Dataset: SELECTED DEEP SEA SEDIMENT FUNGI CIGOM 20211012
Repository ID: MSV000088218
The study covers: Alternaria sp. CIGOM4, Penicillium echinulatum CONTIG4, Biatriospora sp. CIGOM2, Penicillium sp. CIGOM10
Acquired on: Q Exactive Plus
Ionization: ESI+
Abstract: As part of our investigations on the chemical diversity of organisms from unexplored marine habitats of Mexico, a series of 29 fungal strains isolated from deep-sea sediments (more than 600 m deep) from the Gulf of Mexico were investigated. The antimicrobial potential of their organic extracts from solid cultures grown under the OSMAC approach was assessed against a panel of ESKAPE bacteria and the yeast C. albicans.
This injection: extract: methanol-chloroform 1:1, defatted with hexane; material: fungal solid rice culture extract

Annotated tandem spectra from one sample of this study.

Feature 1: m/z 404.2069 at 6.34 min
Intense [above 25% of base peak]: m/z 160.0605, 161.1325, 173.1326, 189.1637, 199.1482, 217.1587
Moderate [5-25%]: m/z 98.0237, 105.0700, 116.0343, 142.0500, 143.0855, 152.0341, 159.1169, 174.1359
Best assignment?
C22H30NO6+; most likely C22H29NO6 as [M+H]+. No structure assigned.
Fragment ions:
- 98.0237 C4H4NO2+
- 105.0700 C8H9+
- 116.0343 C4H6NO3+
- 142.0500 C6H8NO3+
- 143.0855 C11H11+
- 152.0341 C7H6NO3+
- 160.0605 C6H10NO4+
- 189.1637 C14H21+
- 199.1482 C15H19+
- 217.1587 C15H21O+ (C7H9NO5 lost)

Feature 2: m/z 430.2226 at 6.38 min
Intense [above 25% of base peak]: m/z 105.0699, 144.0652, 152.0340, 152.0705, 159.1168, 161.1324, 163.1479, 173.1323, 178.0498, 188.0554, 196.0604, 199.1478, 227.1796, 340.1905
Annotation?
C24H32NO6+; most likely C24H31NO6 as [M+H]+. No structure assigned.
Fragment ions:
- 105.0699 C8H9+
- 144.0652 C6H10NO3+
- 152.0340 C7H6NO3+
- 152.0705 C8H10NO2+
- 163.1479 C12H19+
- 178.0498 C9H8NO3+
- 188.0554 C7H10NO5+
- 196.0604 C9H10NO4+
- 199.1478 C15H19+
- 227.1796 C17H23+
- 340.1905 C21H26NO3+ (C3H6O3 lost)

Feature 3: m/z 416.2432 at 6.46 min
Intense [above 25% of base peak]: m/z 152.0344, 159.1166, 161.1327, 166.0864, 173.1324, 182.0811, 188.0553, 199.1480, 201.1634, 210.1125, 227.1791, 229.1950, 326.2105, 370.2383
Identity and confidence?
C24H34NO5+; most likely C24H33NO5 as [M+H]+. No structure assigned.
Fragment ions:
- 152.0344 C7H6NO3+
- 166.0864 C9H12NO2+
- 182.0811 C9H12NO3+
- 188.0553 C7H10NO5+
- 199.1480 C15H19+
- 201.1634 C15H21+
- 210.1125 C11H16NO3+
- 227.1791 C17H23+ (C7H11NO5 lost)
- 229.1950 C17H25+ (C7H9NO5 lost)
- 326.2105 C21H28NO2+ (C3H6O3 lost)
- 370.2383 C23H32NO3+ (CH2O2 lost)

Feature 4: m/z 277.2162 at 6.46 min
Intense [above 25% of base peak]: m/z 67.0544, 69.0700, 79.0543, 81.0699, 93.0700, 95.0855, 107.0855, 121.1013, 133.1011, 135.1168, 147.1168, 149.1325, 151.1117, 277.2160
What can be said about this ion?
Ion formula C18H29O2+; adduct and structure open. Possibly formed in the source.
Fragment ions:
- 67.0544 C5H7+
- 69.0700 C5H9+
- 79.0543 C6H7+ (C12H22O2 lost)
- 81.0699 C6H9+ (C12H20O2 lost)
- 93.0700 C7H9+ (C11H20O2 lost)
- 95.0855 C7H11+ (C11H18O2 lost)
- 107.0855 C8H11+ (C10H18O2 lost)
- 121.1013 C9H13+ (C9H16O2 lost)
- 133.1011 C10H13+ (C8H16O2 lost)
- 135.1168 C10H15+ (C8H14O2 lost)
- 147.1168 C11H15+ (C7H14O2 lost)
- 149.1325 C11H17+ (C7H12O2 lost)
- 151.1117 C10H15O+ (C8H14O lost)
- 277.2160 C18H29O2+ (precursor)

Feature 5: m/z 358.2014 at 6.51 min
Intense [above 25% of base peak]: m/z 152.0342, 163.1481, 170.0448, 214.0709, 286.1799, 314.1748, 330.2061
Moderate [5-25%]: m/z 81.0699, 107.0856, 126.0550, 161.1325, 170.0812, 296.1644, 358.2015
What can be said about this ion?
Ion formula C21H28NO4+; adduct and structure open. Possibly formed in the source.
Fragment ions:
- 81.0699 C6H9+
- 107.0856 C8H11+
- 126.0550 C6H8NO2+
- 152.0342 C7H6NO3+
- 163.1481 C12H19+ (C9H9NO4 lost)
- 170.0448 C7H8NO4+ (C14H20 lost)
- 170.0812 C8H12NO3+ (C13H16O lost)
- 286.1799 C18H24NO2+ (C3H4O2 lost)
- 296.1644 C19H22NO2+ (C2H6O2 lost)
- 314.1748 C19H24NO3+ (C2H4O lost)
- 330.2061 C20H28NO3+ (CO lost)
- 358.2015 C21H28NO4+ (precursor)

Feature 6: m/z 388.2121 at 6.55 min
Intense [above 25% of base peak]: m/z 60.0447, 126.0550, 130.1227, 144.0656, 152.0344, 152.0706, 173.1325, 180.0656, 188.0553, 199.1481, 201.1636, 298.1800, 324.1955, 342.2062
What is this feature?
Ion formula C22H30NO5+; adduct and structure open.
Fragment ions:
- 60.0447 C2H6NO+
- 126.0550 C6H8NO2+
- 130.1227 C7H16NO+
- 144.0656 C6H10NO3+
- 152.0344 C7H6NO3+
- 152.0706 C8H10NO2+
- 180.0656 C9H10NO3+
- 188.0553 C7H10NO5+
- 199.1481 C15H19+ (C7H11NO5 lost)
- 201.1636 C15H21+ (C7H9NO5 lost)
- 298.1800 C19H24NO2+ (C3H6O3 lost)
- 324.1955 C21H26NO2+ (CH2O2 + H2O lost)
- 342.2062 C21H28NO3+ (CH2O2 lost)

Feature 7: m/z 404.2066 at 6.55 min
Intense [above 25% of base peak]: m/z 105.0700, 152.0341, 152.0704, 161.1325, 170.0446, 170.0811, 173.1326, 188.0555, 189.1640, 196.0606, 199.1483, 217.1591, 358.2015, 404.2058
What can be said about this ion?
C22H30NO6+; most likely C22H29NO6 as [M+H]+. No structure assigned.
Fragment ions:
- 105.0700 C8H9+
- 152.0341 C7H6NO3+
- 152.0704 C8H10NO2+
- 170.0446 C7H8NO4+
- 170.0811 C8H12NO3+
- 188.0555 C7H10NO5+
- 189.1640 C14H21+
- 196.0606 C9H10NO4+
- 199.1483 C15H19+
- 217.1591 C15H21O+ (C7H9NO5 lost)
- 358.2015 C21H28NO4+ (CH2O2 lost)
- 404.2058 C22H30NO6+ (precursor)

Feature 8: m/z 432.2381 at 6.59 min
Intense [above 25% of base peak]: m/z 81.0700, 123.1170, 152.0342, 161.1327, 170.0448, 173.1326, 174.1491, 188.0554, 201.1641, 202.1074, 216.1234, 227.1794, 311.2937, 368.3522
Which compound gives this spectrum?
C24H34NO6+; most likely C24H33NO6 as [M+H]+. No structure assigned.
Fragment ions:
- 81.0700 C6H9+
- 123.1170 C9H15+
- 152.0342 C7H6NO3+
- 170.0448 C7H8NO4+
- 174.1491 C9H20NO2+
- 188.0554 C7H10NO5+
- 201.1641 C15H21+
- 202.1074 C9H16NO4+
- 216.1234 C10H18NO4+
- 227.1794 C17H23+

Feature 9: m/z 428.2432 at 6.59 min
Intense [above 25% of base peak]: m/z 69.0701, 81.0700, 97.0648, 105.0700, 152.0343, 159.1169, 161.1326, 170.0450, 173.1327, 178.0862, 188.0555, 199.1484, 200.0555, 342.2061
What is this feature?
Best ion formula, uncertain: C25H34NO5+.
Fragment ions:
- 69.0701 C5H9+
- 81.0700 C6H9+
- 97.0648 C6H9O+
- 105.0700 C8H9+
- 152.0343 C7H6NO3+
- 170.0450 C7H8NO4+
- 178.0862 C10H12NO2+
- 188.0555 C7H10NO5+
- 199.1484 C15H19+
- 200.0555 C8H10NO5+
- 342.2061 C21H28NO3+ (C4H6O2 lost)

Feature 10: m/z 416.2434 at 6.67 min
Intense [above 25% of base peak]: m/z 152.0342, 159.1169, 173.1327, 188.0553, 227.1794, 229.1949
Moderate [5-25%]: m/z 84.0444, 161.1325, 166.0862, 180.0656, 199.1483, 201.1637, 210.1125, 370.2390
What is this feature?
C24H34NO5+; most likely C24H33NO5 as [M+H]+. No structure assigned.
Fragment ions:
- 84.0444 C4H6NO+
- 152.0342 C7H6NO3+
- 166.0862 C9H12NO2+
- 180.0656 C9H10NO3+
- 188.0553 C7H10NO5+
- 199.1483 C15H19+
- 201.1637 C15H21+
- 210.1125 C11H16NO3+
- 227.1794 C17H23+ (C7H11NO5 lost)
- 229.1949 C17H25+ (C7H9NO5 lost)
- 370.2390 C23H32NO3+ (CH2O2 lost)

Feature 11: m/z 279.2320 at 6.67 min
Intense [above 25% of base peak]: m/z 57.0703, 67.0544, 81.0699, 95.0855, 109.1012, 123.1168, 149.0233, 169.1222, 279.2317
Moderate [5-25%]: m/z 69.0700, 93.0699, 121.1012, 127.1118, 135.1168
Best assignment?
Ion formula C18H31O2+; adduct and structure open. Likely class: Fatty Acyls.
Fragment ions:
- 57.0703 C4H9+
- 67.0544 C5H7+
- 69.0700 C5H9+
- 81.0699 C6H9+ (C12H22O2 lost)
- 93.0699 C7H9+ (C11H22O2 lost)
- 95.0855 C7H11+ (C11H20O2 lost)
- 109.1012 C8H13+ (C10H18O2 lost)
- 121.1012 C9H13+ (C9H18O2 lost)
- 123.1168 C9H15+ (C9H16O2 lost)
- 127.1118 C8H15O+ (C10H16O lost)
- 135.1168 C10H15+ (C8H16O2 lost)
- 169.1222 C10H17O2+ (C8H14 lost)
- 279.2317 C18H31O2+ (precursor)

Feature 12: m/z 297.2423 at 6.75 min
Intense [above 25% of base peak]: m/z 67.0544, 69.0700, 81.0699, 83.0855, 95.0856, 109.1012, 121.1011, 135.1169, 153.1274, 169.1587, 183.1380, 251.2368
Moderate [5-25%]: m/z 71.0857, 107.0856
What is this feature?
Ion formula C18H33O3+; adduct and structure open.
Fragment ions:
- 67.0544 C5H7+
- 69.0700 C5H9+
- 71.0857 C5H11+
- 81.0699 C6H9+
- 83.0855 C6H11+
- 95.0856 C7H11+
- 107.0856 C8H11+ (C10H22O3 lost)
- 109.1012 C8H13+ (C10H20O3 lost)
- 121.1011 C9H13+ (C9H20O3 lost)
- 135.1169 C10H15+ (C8H18O3 lost)
- 153.1274 C10H17O+ (C8H16O2 lost)
- 169.1587 C11H21O+ (C7H12O2 lost)
- 183.1380 C11H19O2+ (C7H14O lost)
- 251.2368 C17H31O+ (CH2O2 lost)

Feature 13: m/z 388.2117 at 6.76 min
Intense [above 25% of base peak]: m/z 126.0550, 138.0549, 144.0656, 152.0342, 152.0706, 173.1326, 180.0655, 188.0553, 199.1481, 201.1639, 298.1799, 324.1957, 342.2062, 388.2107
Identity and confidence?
Ion formula C22H30NO5+; adduct and structure open.
Fragment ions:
- 126.0550 C6H8NO2+
- 138.0549 C7H8NO2+
- 144.0656 C6H10NO3+
- 152.0342 C7H6NO3+
- 152.0706 C8H10NO2+
- 180.0655 C9H10NO3+
- 188.0553 C7H10NO5+
- 199.1481 C15H19+ (C7H11NO5 lost)
- 201.1639 C15H21+ (C7H9NO5 lost)
- 298.1799 C19H24NO2+ (C3H6O3 lost)
- 324.1957 C21H26NO2+ (CH2O2 + H2O lost)
- 342.2062 C21H28NO3+ (CH2O2 lost)
- 388.2107 C22H30NO5+ (precursor)

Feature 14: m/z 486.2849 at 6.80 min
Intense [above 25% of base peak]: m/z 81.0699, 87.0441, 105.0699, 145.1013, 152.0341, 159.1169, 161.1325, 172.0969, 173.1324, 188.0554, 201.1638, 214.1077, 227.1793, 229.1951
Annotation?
Ion formula C28H40NO6+; adduct and structure open.
Fragment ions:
- 81.0699 C6H9+
- 87.0441 C4H7O2+
- 105.0699 C8H9+
- 145.1013 C11H13+
- 152.0341 C7H6NO3+
- 172.0969 C8H14NO3+
- 188.0554 C7H10NO5+
- 201.1638 C15H21+
- 214.1077 C10H16NO4+
- 227.1793 C17H23+
- 229.1951 C17H25+

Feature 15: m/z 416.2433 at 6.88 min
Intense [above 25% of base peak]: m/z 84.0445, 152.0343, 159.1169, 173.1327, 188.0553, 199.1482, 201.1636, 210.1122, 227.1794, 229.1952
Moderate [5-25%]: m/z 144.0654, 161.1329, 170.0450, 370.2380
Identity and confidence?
C24H34NO5+; most likely C24H33NO5 as [M+H]+. No structure assigned.
Fragment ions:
- 84.0445 C4H6NO+
- 144.0654 C6H10NO3+
- 152.0343 C7H6NO3+
- 170.0450 C7H8NO4+
- 188.0553 C7H10NO5+
- 199.1482 C15H19+
- 201.1636 C15H21+
- 210.1122 C11H16NO3+
- 227.1794 C17H23+ (C7H11NO5 lost)
- 229.1952 C17H25+ (C7H9NO5 lost)
- 370.2380 C23H32NO3+ (CH2O2 lost)

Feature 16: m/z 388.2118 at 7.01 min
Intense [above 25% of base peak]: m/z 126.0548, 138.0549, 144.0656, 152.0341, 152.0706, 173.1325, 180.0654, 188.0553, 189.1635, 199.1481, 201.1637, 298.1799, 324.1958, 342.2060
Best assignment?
Ion formula C22H30NO5+; adduct and structure open.
Fragment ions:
- 126.0548 C6H8NO2+
- 138.0549 C7H8NO2+
- 144.0656 C6H10NO3+
- 152.0341 C7H6NO3+
- 152.0706 C8H10NO2+
- 180.0654 C9H10NO3+
- 188.0553 C7H10NO5+
- 189.1635 C14H21+ (C8H9NO5 lost)
- 199.1481 C15H19+ (C7H11NO5 lost)
- 201.1637 C15H21+ (C7H9NO5 lost)
- 298.1799 C19H24NO2+ (C3H6O3 lost)
- 324.1958 C21H26NO2+ (CH2O2 + H2O lost)
- 342.2060 C21H28NO3+ (CH2O2 lost)

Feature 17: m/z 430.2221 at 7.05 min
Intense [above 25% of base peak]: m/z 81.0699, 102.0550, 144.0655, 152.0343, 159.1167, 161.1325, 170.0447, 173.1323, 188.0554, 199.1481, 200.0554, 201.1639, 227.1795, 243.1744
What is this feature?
Ion formula C24H32NO6+; adduct and structure open.
Fragment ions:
- 81.0699 C6H9+
- 102.0550 C4H8NO2+
- 144.0655 C6H10NO3+
- 152.0343 C7H6NO3+
- 170.0447 C7H8NO4+
- 188.0554 C7H10NO5+
- 199.1481 C15H19+
- 200.0554 C8H10NO5+
- 201.1639 C15H21+
- 227.1795 C17H23+
- 243.1744 C17H23O+ (C7H9NO5 lost)

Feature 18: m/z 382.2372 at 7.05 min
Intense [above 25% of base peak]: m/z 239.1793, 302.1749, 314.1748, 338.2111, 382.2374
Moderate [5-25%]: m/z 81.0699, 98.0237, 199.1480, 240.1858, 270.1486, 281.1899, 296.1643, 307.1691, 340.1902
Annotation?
Ion formula C24H32NO3+; adduct and structure open.
Chance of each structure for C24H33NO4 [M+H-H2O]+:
- Altersetin, CC=CC=CC1C=CC2CC(C)CCC2C1(C)C(O)=C1C(=O)NC(C(C)O)C1=O (30%)
- something else (70%)
Fragment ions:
- 81.0699 C6H9+
- 98.0237 C4H4NO2+
- 199.1480 C15H19+ (C9H13NO3 lost)
- 239.1793 C18H23+ (C6H9NO3 lost)
- 270.1486 C17H20NO2+ (C7H12O lost)
- 281.1899 C20H25O+ (C4H7NO2 lost)
- 296.1643 C19H22NO2+ (C5H10O lost)
- 302.1749 C18H24NO3+ (C6H8 lost)
- 307.1691 C21H23O2+ (C3H9NO lost)
- 314.1748 C19H24NO3+ (C5H8 lost)
- 338.2111 C22H28NO2+ (C2H4O lost)
- 340.1902 C21H26NO3+ (C3H6 lost)
- 382.2374 C24H32NO3+ (precursor)

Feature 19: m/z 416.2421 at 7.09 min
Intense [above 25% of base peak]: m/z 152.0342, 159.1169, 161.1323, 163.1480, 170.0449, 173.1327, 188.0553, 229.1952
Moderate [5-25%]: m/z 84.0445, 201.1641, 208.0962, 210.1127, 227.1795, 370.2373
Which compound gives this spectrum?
C24H34NO5+; most likely C24H33NO5 as [M+H]+. No structure assigned.
Fragment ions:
- 84.0445 C4H6NO+
- 152.0342 C7H6NO3+
- 163.1480 C12H19+
- 170.0449 C7H8NO4+
- 188.0553 C7H10NO5+
- 201.1641 C15H21+
- 208.0962 C11H14NO3+
- 210.1127 C11H16NO3+
- 227.1795 C17H23+ (C7H11NO5 lost)
- 229.1952 C17H25+ (C7H9NO5 lost)
- 370.2373 C23H32NO3+ (CH2O2 lost)

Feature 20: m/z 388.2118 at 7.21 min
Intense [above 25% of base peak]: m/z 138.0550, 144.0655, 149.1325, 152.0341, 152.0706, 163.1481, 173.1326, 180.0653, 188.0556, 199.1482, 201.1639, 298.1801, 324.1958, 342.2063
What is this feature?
Ion formula C22H30NO5+; adduct and structure open.
Fragment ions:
- 138.0550 C7H8NO2+
- 144.0655 C6H10NO3+
- 149.1325 C11H17+
- 152.0341 C7H6NO3+
- 152.0706 C8H10NO2+
- 163.1481 C12H19+
- 180.0653 C9H10NO3+
- 188.0556 C7H10NO5+
- 199.1482 C15H19+ (C7H11NO5 lost)
- 201.1639 C15H21+ (C7H9NO5 lost)
- 298.1801 C19H24NO2+ (C3H6O3 lost)
- 324.1958 C21H26NO2+ (CH2O2 + H2O lost)
- 342.2063 C21H28NO3+ (CH2O2 lost)

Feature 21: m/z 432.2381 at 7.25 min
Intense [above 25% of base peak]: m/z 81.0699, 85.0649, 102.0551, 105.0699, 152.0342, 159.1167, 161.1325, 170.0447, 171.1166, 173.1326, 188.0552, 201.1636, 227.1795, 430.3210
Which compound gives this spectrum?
C24H34NO6+; most likely C24H33NO6 as [M+H]+. No structure assigned.
Fragment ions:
- 81.0699 C6H9+
- 85.0649 C5H9O+
- 102.0551 C4H8NO2+
- 105.0699 C8H9+
- 152.0342 C7H6NO3+
- 170.0447 C7H8NO4+
- 171.1166 C13H15+
- 188.0552 C7H10NO5+
- 201.1636 C15H21+
- 227.1795 C17H23+

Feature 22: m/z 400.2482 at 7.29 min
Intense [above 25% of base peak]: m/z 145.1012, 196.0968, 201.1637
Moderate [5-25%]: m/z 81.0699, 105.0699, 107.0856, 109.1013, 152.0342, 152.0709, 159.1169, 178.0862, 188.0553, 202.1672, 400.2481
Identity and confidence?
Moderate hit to Altersetin, CC=CC=CC1C=CC2CC(C)CCC2C1(C)C(O)=C1C(=O)C(C(C)O)N=C1O; C24H33NO4 as [M+H]+. The formula is firmer than the structure. Could also be CC=CC=CC1C=CC2CC(C)CCC2C1(C)C(=O)c1c(O)[nH]c(C(C)O)c1O. (Organoheterocyclic compounds / Pyrrolines).
Fragment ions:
- 81.0699 C6H9+
- 105.0699 C8H9+
- 107.0856 C8H11+
- 109.1013 C8H13+
- 145.1012 C11H13+
- 152.0342 C7H6NO3+
- 152.0709 C8H10NO2+
- 178.0862 C10H12NO2+
- 196.0968 C10H14NO3+
- 201.1637 C15H21+ (C9H13NO4 lost)
- 400.2481 C24H34NO4+ (precursor)

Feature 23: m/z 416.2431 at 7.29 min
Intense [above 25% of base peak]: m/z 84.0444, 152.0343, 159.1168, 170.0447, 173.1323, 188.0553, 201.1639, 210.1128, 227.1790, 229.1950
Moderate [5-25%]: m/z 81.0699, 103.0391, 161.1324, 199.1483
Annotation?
Ion formula C24H34NO5+; adduct and structure open.
Fragment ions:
- 81.0699 C6H9+
- 84.0444 C4H6NO+
- 103.0391 C4H7O3+
- 152.0343 C7H6NO3+
- 170.0447 C7H8NO4+
- 188.0553 C7H10NO5+
- 199.1483 C15H19+
- 201.1639 C15H21+
- 210.1128 C11H16NO3+
- 227.1790 C17H23+ (C7H11NO5 lost)
- 229.1950 C17H25+ (C7H9NO5 lost)

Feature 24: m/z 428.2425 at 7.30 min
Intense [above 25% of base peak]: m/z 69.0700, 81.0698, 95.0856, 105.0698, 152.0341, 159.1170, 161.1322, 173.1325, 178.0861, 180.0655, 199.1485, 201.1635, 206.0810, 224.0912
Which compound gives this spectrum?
C25H34NO5+; most likely C25H33NO5 as [M+H]+. No structure assigned.
Chance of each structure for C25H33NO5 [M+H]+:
- Pyrenosetin C, CC(=O)C=CC1C2C(C)=CC3CC(C)CCC3C2(C)C(=O)C12C(=O)C(CO)N(C)C2=O (6%)
- Neopestalotin B, CC=CC1C(C)=CC2CC(COC(C)=O)CCC2C1(C)C(=O)C1=C(O)C(=CC)NC1=O (4%)
- CC=CC=CC1C=CC2CC(C)CCC2C1(C)C(O)=C1C(=O)NC(CCC(=O)O)C1=O (in silico) (3%)
- something else (87%)
Fragment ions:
- 69.0700 C5H9+
- 81.0698 C6H9+
- 95.0856 C7H11+
- 105.0698 C8H9+
- 152.0341 C7H6NO3+
- 178.0861 C10H12NO2+
- 180.0655 C9H10NO3+
- 199.1485 C15H19+
- 201.1635 C15H21+
- 206.0810 C11H12NO3+
- 224.0912 C11H14NO4+

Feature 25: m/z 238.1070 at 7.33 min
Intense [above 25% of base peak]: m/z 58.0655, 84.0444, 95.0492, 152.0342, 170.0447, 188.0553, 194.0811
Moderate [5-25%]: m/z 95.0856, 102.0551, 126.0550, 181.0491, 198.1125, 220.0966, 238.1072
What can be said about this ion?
C12H16NO4+; most likely C12H15NO4 as [M+H]+. No structure assigned.
Fragment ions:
- 58.0655 C3H8N+ (C9H8O4 lost)
- 84.0444 C4H6NO+ (C8H10O3 lost)
- 95.0492 C6H7O+ (C6H9NO3 lost)
- 95.0856 C7H11+ (C5H5NO4 lost)
- 102.0551 C4H8NO2+ (C8H8O2 lost)
- 126.0550 C6H8NO2+ (C6H8O2 lost)
- 152.0342 C7H6NO3+ (C5H10O lost)
- 170.0447 C7H8NO4+ (C5H8 lost)
- 181.0491 C9H9O4+ (C3H7N lost)
- 194.0811 C10H12NO3+ (C2H4O lost)
- 220.0966 C12H14NO3+ (H2O lost)
- 238.1072 C12H16NO4+ (precursor)

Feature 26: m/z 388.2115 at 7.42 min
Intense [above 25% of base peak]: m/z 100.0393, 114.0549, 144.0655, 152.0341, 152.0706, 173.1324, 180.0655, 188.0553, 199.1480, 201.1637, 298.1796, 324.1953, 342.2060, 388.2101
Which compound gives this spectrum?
Ion formula C22H30NO5+; adduct and structure open.
Fragment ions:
- 100.0393 C4H6NO2+
- 114.0549 C5H8NO2+
- 144.0655 C6H10NO3+
- 152.0341 C7H6NO3+
- 152.0706 C8H10NO2+
- 180.0655 C9H10NO3+
- 188.0553 C7H10NO5+
- 199.1480 C15H19+ (C7H11NO5 lost)
- 201.1637 C15H21+ (C7H9NO5 lost)
- 298.1796 C19H24NO2+ (C3H6O3 lost)
- 324.1953 C21H26NO2+ (CH2O2 + H2O lost)
- 342.2060 C21H28NO3+ (CH2O2 lost)
- 388.2101 C22H30NO5+ (precursor)

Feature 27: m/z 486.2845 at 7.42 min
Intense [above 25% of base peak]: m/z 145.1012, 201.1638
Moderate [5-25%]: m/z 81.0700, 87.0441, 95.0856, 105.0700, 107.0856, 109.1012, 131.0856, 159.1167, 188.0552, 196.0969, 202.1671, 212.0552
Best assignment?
Ion formula C28H40NO6+; adduct and structure open.
Fragment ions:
- 81.0700 C6H9+
- 87.0441 C4H7O2+
- 95.0856 C7H11+
- 105.0700 C8H9+
- 107.0856 C8H11+
- 109.1012 C8H13+
- 131.0856 C10H11+
- 145.1012 C11H13+
- 188.0552 C7H10NO5+
- 196.0969 C10H14NO3+
- 201.1638 C15H21+
- 212.0552 C9H10NO5+

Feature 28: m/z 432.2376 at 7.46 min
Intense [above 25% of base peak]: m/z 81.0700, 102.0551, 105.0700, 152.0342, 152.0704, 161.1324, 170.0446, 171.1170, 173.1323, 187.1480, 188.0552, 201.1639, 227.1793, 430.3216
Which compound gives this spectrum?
C24H34NO6+; most likely C24H33NO6 as [M+H]+. No structure assigned.
Fragment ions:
- 81.0700 C6H9+
- 102.0551 C4H8NO2+
- 105.0700 C8H9+
- 152.0342 C7H6NO3+
- 152.0704 C8H10NO2+
- 170.0446 C7H8NO4+
- 171.1170 C13H15+
- 187.1480 C14H19+
- 188.0552 C7H10NO5+
- 201.1639 C15H21+
- 227.1793 C17H23+

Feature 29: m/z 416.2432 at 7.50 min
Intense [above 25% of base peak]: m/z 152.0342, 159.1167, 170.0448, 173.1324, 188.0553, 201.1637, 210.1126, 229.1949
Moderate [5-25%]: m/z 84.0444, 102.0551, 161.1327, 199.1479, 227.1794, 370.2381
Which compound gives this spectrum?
C24H34NO5+; most likely C24H33NO5 as [M+H]+. No structure assigned.
Fragment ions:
- 84.0444 C4H6NO+
- 102.0551 C4H8NO2+
- 152.0342 C7H6NO3+
- 170.0448 C7H8NO4+
- 188.0553 C7H10NO5+
- 199.1479 C15H19+
- 201.1637 C15H21+
- 210.1126 C11H16NO3+
- 227.1794 C17H23+ (C7H11NO5 lost)
- 229.1949 C17H25+ (C7H9NO5 lost)
- 370.2381 C23H32NO3+ (CH2O2 lost)

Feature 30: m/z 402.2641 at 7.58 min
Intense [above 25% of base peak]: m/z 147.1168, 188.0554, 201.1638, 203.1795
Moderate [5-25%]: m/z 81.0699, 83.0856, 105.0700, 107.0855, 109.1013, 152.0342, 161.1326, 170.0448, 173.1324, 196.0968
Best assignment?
C24H36NO4+; most likely C24H35NO4 as [M+H]+. No structure assigned.
Chance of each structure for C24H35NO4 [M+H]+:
- CC=CC=CC1CCC2CC(C)CCC2C1(C)C(O)=C1C(=O)NC(C(C)O)C1=O (26%)
- CC=CC1C=CC2(C)CC(C)CCC2(C)C1(C)C(O)=C1C(=O)NC(C(C)O)C1=O (5%)
- something else (69%)
Fragment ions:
- 81.0699 C6H9+
- 83.0856 C6H11+
- 105.0700 C8H9+
- 107.0855 C8H11+
- 109.1013 C8H13+
- 147.1168 C11H15+
- 152.0342 C7H6NO3+
- 170.0448 C7H8NO4+
- 196.0968 C10H14NO3+
- 201.1638 C15H21+
- 203.1795 C15H23+ (C9H13NO4 lost)
